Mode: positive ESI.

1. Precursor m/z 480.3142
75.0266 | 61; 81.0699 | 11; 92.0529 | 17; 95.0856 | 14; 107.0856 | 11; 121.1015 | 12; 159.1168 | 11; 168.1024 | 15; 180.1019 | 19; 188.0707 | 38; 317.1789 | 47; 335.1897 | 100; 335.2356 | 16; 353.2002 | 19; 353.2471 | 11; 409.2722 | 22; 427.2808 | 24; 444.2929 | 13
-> Ion C27H46NO4S+, likely [M+H]+ of C27H45NO4S; structure open. Retention time: 4.2 min.
Ranked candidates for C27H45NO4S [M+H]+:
- CSCCNC(=O)CCC(C)C1CCC2C3C(O)CC4CC(O)CCC4(C)C3CC(=O)C12C (in silico): 22%
- other: 78%
Peak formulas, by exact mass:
- 75.0266: C3H7S+
- 81.0699: C6H9+
- 92.0529: C3H10NS+
- 95.0856: C7H11+
- 107.0856: C8H11+
- 121.1015: C9H13+
- 159.1168: C12H15+
- 168.1024: C9H14NO2+
- 180.1019: C10H14NO2+
- 188.0707: C11H10NO2+
- 317.1789: C16H29O4S+
- 335.1897: C19H29NO2S+•
- 335.2356: C24H31O+
- 353.2002: C19H31NO3S+•
- 353.2471: C24H33O2+
- 444.2929: C27H42NO2S+ (loss of 2 H2O)

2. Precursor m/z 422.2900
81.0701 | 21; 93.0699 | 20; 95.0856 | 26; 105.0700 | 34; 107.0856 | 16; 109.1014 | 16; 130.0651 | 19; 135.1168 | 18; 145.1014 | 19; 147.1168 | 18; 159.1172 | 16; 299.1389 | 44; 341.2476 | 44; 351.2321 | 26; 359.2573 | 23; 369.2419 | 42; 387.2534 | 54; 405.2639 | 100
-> Ion C24H40NO5+, likely [M+NH4]+ of C24H36O5; structure open. Likely class: Steroids and steroid derivatives. Retention time: 4.2 min.
Peak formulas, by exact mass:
- 81.0701: C6H9+
- 93.0699: C7H9+
- 95.0856: C7H11+
- 105.0700: C8H9+
- 107.0856: C8H11+
- 109.1014: C8H13+
- 135.1168: C10H15+
- 145.1014: C11H13+
- 147.1168: C11H15+
- 159.1172: C12H15+
- 341.2476: C23H33O2+ (loss of CH7NO3)
- 351.2321: C24H31O2+ (loss of H9NO3)
- 359.2573: C23H35O3+ (loss of CH5NO2)
- 369.2419: C24H33O3+ (loss of 2 H2O + NH3)
- 387.2534: C24H35O4+ (loss of H2O + NH3)
- 405.2639: C24H37O5+ (loss of NH3)

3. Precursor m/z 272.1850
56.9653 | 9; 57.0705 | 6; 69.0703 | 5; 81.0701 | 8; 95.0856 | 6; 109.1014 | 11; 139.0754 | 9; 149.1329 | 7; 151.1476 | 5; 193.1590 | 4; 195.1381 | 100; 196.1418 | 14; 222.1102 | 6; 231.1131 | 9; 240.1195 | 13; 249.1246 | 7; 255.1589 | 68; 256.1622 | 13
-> Ion C14H26NO4+, likely [M+NH4]+ of C14H22O4; structure open. Retention time: 4.2 min.
Ranked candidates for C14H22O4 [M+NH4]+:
- CCC1(C(C)C)OC(=O)C(=C(C)OC(C)=O)C1C: 16%
- CC(C)(C)CC(C)(C)C1=CC(=O)OC1CC(=O)O: 6%
- CCC1(CC)OC(=O)C(=C(C)OC(C)=O)C1(C)C: 5%
- other: 73%
Peak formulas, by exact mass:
- 57.0705: C4H9+
- 69.0703: C5H9+
- 81.0701: C6H9+
- 95.0856: C7H11+
- 109.1014: C8H13+
- 139.0754: C8H11O2+
- 149.1329: C11H17+
- 151.1476: C11H19+
- 193.1590: C13H21O+ (loss of CH5NO3)
- 195.1381: C12H19O2+ (loss of C2H7NO2)
- 255.1589: C14H23O4+ (loss of NH3)

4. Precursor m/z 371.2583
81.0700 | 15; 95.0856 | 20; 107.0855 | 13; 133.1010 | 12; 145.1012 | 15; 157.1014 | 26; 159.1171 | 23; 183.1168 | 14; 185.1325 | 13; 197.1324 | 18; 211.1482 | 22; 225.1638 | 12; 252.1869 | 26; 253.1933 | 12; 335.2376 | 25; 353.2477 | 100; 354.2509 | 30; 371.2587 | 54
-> The ion is C24H35O3+. Retention time: 4.2 min.
Peak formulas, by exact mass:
- 81.0700: C6H9+
- 95.0856: C7H11+
- 107.0855: C8H11+
- 133.1010: C10H13+
- 145.1012: C11H13+
- 157.1014: C12H13+
- 159.1171: C12H15+
- 183.1168: C14H15+
- 185.1325: C14H17+
- 197.1324: C15H17+
- 211.1482: C16H19+
- 225.1638: C17H21+
- 252.1869: C19H24+•
- 335.2376: C24H31O+ (loss of 2 H2O)
- 353.2477: C24H33O2+ (loss of H2O)
- 371.2587: C24H35O3+ (precursor)

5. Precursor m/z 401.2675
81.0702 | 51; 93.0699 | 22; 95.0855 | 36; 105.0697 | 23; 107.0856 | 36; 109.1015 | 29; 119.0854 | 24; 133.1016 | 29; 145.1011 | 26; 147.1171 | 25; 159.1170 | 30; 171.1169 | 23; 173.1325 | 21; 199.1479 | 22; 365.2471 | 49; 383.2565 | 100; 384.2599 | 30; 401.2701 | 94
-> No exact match. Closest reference: Muricholic acid, CC(CCC(=O)O)C1CCC2C3C(O)C(O)C4CC(O)CCC4(C)C3CCC12C ([M+H-2H2O]+ 373.2737), shifted by +27.9949 (+CO). That gives C25H37O4+. The scaffold is a hypothesis. Retention time: 4.2 min.
Peak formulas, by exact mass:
- 81.0702: C6H9+
- 93.0699: C7H9+
- 95.0855: C7H11+
- 105.0697: C8H9+
- 107.0856: C8H11+
- 109.1015: C8H13+
- 119.0854: C9H11+
- 133.1016: C10H13+
- 145.1011: C11H13+
- 147.1171: C11H15+
- 159.1170: C12H15+
- 173.1325: C13H17+
- 199.1479: C15H19+
- 365.2471: C25H33O2+ (loss of 2 H2O)
- 383.2565: C25H35O3+ (loss of H2O)
- 401.2701: C25H37O4+ (precursor)

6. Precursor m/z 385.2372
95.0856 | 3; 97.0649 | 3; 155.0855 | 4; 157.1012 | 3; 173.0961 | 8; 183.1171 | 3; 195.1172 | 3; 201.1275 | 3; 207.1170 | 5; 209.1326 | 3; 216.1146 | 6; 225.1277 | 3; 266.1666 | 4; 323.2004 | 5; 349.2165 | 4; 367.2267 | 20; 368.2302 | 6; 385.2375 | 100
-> The ion is C24H33O4+. Retention time: 4.2 min.
Peak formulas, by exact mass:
- 95.0856: C7H11+
- 97.0649: C6H9O+
- 155.0855: C12H11+
- 157.1012: C12H13+
- 173.0961: C12H13O+
- 183.1171: C14H15+
- 195.1172: C15H15+
- 201.1275: C14H17O+
- 207.1170: C16H15+
- 209.1326: C16H17+
- 216.1146: C14H16O2+•
- 225.1277: C16H17O+
- 266.1666: C19H22O+•
- 323.2004: C22H27O2+ (loss of C2H6O2)
- 349.2165: C24H29O2+ (loss of 2 H2O)
- 367.2267: C24H31O3+ (loss of H2O)
- 385.2375: C24H33O4+ (precursor)

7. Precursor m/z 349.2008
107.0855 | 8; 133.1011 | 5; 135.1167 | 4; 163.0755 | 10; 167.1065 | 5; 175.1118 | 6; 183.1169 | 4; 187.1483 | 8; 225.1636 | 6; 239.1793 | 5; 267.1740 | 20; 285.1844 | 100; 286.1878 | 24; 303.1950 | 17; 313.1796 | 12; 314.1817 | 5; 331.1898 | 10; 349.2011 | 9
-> The ion is C20H29O5+. Retention time: 4.2 min.
Peak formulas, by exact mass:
- 107.0855: C8H11+
- 133.1011: C10H13+
- 135.1167: C10H15+
- 163.0755: C10H11O2+
- 167.1065: C10H15O2+
- 175.1118: C12H15O+
- 183.1169: C14H15+
- 187.1483: C14H19+
- 225.1636: C17H21+
- 239.1793: C18H23+
- 267.1740: C19H23O+ (loss of CH6O4)
- 285.1844: C19H25O2+ (loss of CH2O2 + H2O)
- 303.1950: C19H27O3+ (loss of CH2O2)
- 313.1796: C20H25O3+ (loss of 2 H2O)
- 331.1898: C20H27O4+ (loss of H2O)
- 349.2011: C20H29O5+ (precursor)

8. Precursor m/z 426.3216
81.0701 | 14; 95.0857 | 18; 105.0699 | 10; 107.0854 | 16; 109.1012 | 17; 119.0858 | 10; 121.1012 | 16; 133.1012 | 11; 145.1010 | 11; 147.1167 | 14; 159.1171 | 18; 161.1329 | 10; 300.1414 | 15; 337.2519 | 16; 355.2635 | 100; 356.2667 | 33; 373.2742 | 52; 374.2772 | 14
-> cholic acid, CC(CCC(=O)O)C1CCC2C3C(O)CC4CC(O)CCC4(C)C3CC(O)C12C or a close isomer (C24H40O5, [M+NH4]+). Likely class: Steroids and steroid derivatives. Retention time: 4.2 min.
Ranked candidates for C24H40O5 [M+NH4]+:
- cholic acid, CC(CCC(=O)O)C1CCC2C3C(O)CC4CC(O)CCC4(C)C3CC(O)C12C: 44%
- Muricholic acid, CC(CCC(=O)O)C1CCC2C3C(O)C(O)C4CC(O)CCC4(C)C3CCC12C: 10%
- CC(CCC(=O)O)C1C(O)CC2C3C(O)CC4CCCCC4(C)C3CC(O)C21C: 7%
- CC(CCC(=O)O)C1CC(O)C2C3CCC4CC(O)CCC4(C)C3C(O)CC12C: 5%
- 1,3,12-Trihydroxycholan-24-oic acid, CC(CCC(=O)O)C1CCC2C3CCC4CC(O)CC(O)C4(C)C3CC(O)C12C: 4%
- other: 30%
Peak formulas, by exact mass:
- 81.0701: C6H9+
- 95.0857: C7H11+
- 105.0699: C8H9+
- 107.0854: C8H11+
- 109.1012: C8H13+
- 119.0858: C9H11+
- 121.1012: C9H13+
- 133.1012: C10H13+
- 145.1010: C11H13+
- 147.1167: C11H15+
- 159.1171: C12H15+
- 161.1329: C12H17+
- 337.2519: C24H33O+ (loss of H11NO4)
- 355.2635: C24H35O2+ (loss of H9NO3)
- 373.2742: C24H37O3+ (loss of 2 H2O + NH3)

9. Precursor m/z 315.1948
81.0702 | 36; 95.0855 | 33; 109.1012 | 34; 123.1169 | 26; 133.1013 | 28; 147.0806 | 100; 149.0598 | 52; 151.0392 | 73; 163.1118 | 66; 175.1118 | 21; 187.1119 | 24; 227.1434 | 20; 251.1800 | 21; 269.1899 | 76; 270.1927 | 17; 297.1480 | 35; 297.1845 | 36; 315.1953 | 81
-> The ion is C20H27O3+. Retention time: 4.3 min.
Peak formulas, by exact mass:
- 81.0702: C6H9+
- 95.0855: C7H11+
- 109.1012: C8H13+
- 123.1169: C9H15+
- 133.1013: C10H13+
- 147.0806: C10H11O+
- 149.0598: C9H9O2+
- 151.0392: C8H7O3+
- 163.1118: C11H15O+
- 175.1118: C12H15O+
- 187.1119: C13H15O+
- 227.1434: C16H19O+ (loss of C4H8O2)
- 251.1800: C19H23+ (loss of CH2O2 + H2O)
- 269.1899: C19H25O+ (loss of CH2O2)
- 297.1845: C20H25O2+ (loss of H2O)
- 315.1953: C20H27O3+ (precursor)

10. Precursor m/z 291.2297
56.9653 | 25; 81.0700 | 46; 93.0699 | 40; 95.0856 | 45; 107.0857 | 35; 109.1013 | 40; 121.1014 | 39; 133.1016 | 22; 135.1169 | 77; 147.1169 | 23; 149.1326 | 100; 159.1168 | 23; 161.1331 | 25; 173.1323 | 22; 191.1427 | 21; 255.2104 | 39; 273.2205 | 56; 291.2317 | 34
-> The ion is C19H31O2+. Retention time: 4.3 min.
Peak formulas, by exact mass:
- 81.0700: C6H9+
- 93.0699: C7H9+
- 95.0856: C7H11+
- 107.0857: C8H11+
- 109.1013: C8H13+
- 121.1014: C9H13+
- 133.1016: C10H13+
- 135.1169: C10H15+
- 147.1169: C11H15+
- 149.1326: C11H17+
- 159.1168: C12H15+
- 161.1331: C12H17+
- 173.1323: C13H17+
- 191.1427: C13H19O+
- 255.2104: C19H27+ (loss of 2 H2O)
- 273.2205: C19H29O+ (loss of H2O)
- 291.2317: C19H31O2+ (precursor)

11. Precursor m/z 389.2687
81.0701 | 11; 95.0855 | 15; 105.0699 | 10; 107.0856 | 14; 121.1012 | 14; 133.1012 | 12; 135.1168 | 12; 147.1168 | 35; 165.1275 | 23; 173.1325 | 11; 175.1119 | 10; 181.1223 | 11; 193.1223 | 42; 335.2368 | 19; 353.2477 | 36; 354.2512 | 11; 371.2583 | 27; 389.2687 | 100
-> The ion is C24H37O4+. Likely class: Steroids and steroid derivatives. Retention time: 4.3 min.
Peak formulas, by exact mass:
- 81.0701: C6H9+
- 95.0855: C7H11+
- 105.0699: C8H9+
- 107.0856: C8H11+
- 121.1012: C9H13+
- 133.1012: C10H13+
- 135.1168: C10H15+
- 147.1168: C11H15+
- 165.1275: C11H17O+
- 173.1325: C13H17+
- 175.1119: C12H15O+
- 181.1223: C11H17O2+
- 193.1223: C12H17O2+
- 335.2368: C24H31O+ (loss of 3 H2O)
- 353.2477: C24H33O2+ (loss of 2 H2O)
- 371.2583: C24H35O3+ (loss of H2O)
- 389.2687: C24H37O4+ (precursor)

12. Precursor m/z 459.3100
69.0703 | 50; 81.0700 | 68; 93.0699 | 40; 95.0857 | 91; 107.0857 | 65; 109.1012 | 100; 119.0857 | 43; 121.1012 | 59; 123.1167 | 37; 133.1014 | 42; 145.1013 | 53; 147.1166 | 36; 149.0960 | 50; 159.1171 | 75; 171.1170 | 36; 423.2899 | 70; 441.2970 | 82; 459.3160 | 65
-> Not annotated. Retention time: 4.3 min.

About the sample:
Source: Rattus norvegicus
Acquired on: Q Exactive
Sample: material: feces
Study: ONR RatStudy
